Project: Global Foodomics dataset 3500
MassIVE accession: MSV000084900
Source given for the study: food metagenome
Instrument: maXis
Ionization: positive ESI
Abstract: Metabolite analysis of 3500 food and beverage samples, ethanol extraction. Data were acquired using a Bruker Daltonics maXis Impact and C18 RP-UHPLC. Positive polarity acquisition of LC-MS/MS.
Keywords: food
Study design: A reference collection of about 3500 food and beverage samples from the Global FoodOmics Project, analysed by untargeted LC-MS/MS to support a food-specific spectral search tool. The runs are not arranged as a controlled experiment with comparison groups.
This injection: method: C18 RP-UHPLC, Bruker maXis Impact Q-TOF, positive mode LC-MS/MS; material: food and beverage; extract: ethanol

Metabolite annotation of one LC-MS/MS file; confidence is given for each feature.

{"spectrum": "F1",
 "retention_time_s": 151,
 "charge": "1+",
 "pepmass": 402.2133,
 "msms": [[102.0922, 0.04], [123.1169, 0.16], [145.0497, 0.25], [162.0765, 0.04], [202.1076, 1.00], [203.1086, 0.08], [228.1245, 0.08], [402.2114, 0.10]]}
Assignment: Ion C19H32NO8+, likely [M+H]+ of C19H31NO8; structure open. Class: Carboxylic acids and derivatives. Estimated probability 0.98.
Fragment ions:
402.2114 = C19H32NO8+ (precursor)
228.1245 = C11H18NO4+
202.1076 = C9H16NO4+
162.0765 = C6H12NO4+
145.0497 = C6H9O4+
123.1169 = C9H15+
Ranked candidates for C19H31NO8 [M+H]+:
CC1(C)CC(OC(=O)CCC(=O)O)CC(C)(C)N1CCOC(=O)CCC(=O)O (in silico), p=0.22
not listed, p=0.78

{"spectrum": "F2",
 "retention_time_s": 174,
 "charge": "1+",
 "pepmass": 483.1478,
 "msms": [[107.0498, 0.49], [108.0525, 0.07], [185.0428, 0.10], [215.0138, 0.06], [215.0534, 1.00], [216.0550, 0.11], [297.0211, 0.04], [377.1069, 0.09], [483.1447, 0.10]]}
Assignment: Ion C20H28NaO12+, likely [M+Na]+ of C20H28O12; structure open. Class: Organooxygen compounds. Estimated probability 0.96.
Fragment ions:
483.1447 = C20H28NaO12+ (precursor)
377.1069 = C13H22NaO11+
215.0534 = C7H12NaO6+
185.0428 = C6H10NaO5+
107.0498 = C7H7O+

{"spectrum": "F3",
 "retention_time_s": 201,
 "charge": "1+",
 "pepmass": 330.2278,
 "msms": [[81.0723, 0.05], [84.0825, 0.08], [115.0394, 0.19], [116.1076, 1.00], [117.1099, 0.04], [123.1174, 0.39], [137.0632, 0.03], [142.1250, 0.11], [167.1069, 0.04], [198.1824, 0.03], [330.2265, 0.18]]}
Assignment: Ion C17H32NO5+, likely [M+H]+ of C17H31NO5; structure open. Class: Fatty Acyls. Estimated probability 0.96.
Fragment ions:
330.2265 = C17H32NO5+ (precursor)
123.1174 = C9H15+
116.1076 = C6H14NO+
115.0394 = C5H7O3+
Ranked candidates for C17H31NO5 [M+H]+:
COCCN1C(C)(C)CC(OC(=O)CCCC(=O)O)CC1(C)C (in silico), p=0.09
COCCN1C(C)(C)CC(OC(=O)CCC(=O)OC)CC1(C)C (in silico), p=0.06
not listed, p=0.85

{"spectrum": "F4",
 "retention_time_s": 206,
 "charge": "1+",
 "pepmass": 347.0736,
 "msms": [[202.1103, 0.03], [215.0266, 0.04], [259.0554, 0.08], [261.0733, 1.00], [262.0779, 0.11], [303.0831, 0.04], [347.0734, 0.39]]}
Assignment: Ion formula C15H16NaO8+; adduct and structure open. Another ion of the same compound would help confirm this. Estimated probability 0.95.
Fragment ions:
347.0734 = C15H16NaO8+ (precursor)
261.0733 = C12H14NaO5+ loss of C3H2O3

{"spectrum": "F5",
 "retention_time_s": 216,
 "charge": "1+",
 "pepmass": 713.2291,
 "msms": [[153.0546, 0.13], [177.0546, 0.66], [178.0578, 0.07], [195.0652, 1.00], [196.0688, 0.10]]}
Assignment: Ion formula C32H41O18+; adduct and structure open. Estimated probability 0.99.
Fragment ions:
195.0652 = C10H11O4+
177.0546 = C10H9O3+
153.0546 = C8H9O3+
Ranked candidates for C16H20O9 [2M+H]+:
COc1ccc(C=CC(=O)O)c(OC2OC(CO)C(O)C(O)C2O)c1, p=0.30
1-O-2'-Hydroxy-4'-methoxycinnamoyl-b-glucose, COc1ccc(C=CC(=O)OC2OC(CO)C(O)C(O)C2O)c(O)c1, p=0.06
not listed, p=0.64

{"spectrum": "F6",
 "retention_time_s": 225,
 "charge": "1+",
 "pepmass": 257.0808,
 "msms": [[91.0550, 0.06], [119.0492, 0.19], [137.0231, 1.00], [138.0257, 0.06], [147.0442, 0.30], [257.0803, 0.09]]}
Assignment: Ion formula C15H13O4+; adduct and structure open. Class: Linear 1,3-diarylpropanoids. Estimated probability 1.00.
Fragment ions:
257.0803 = C15H13O4+ (precursor)
147.0442 = C9H7O2+
137.0231 = C7H5O3+
119.0492 = C8H7O+
91.0550 = C7H7+

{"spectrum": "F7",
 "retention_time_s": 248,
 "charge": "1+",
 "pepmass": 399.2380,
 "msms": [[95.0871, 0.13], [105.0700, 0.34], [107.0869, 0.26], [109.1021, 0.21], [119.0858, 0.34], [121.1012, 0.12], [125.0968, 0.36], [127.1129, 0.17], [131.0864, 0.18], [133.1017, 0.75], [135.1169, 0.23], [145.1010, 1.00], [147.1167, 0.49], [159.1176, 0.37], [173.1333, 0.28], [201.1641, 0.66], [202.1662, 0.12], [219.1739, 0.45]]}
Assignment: Ion C21H35O7+, likely [M+H]+ of C21H34O7; structure open. Class: Prenol lipids. Estimated probability 0.73.
Fragment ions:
219.1739 = C15H23O+
201.1641 = C15H21+
173.1333 = C13H17+
159.1176 = C12H15+
147.1167 = C11H15+
145.1010 = C11H13+
135.1169 = C10H15+
133.1017 = C10H13+
131.0864 = C10H11+
127.1129 = C8H15O+
125.0968 = C8H13O+
121.1012 = C9H13+
119.0858 = C9H11+
109.1021 = C8H13+
105.0700 = C8H9+

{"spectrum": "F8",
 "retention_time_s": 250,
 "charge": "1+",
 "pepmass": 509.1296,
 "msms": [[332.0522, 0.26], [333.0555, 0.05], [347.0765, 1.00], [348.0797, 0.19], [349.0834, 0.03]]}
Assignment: Ion C23H25O13+, likely [M+H]+ of C23H24O13; structure open. Class: Flavonoids. Estimated probability 0.98.
Fragment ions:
347.0765 = C17H15O8+
332.0522 = C16H12O8+•
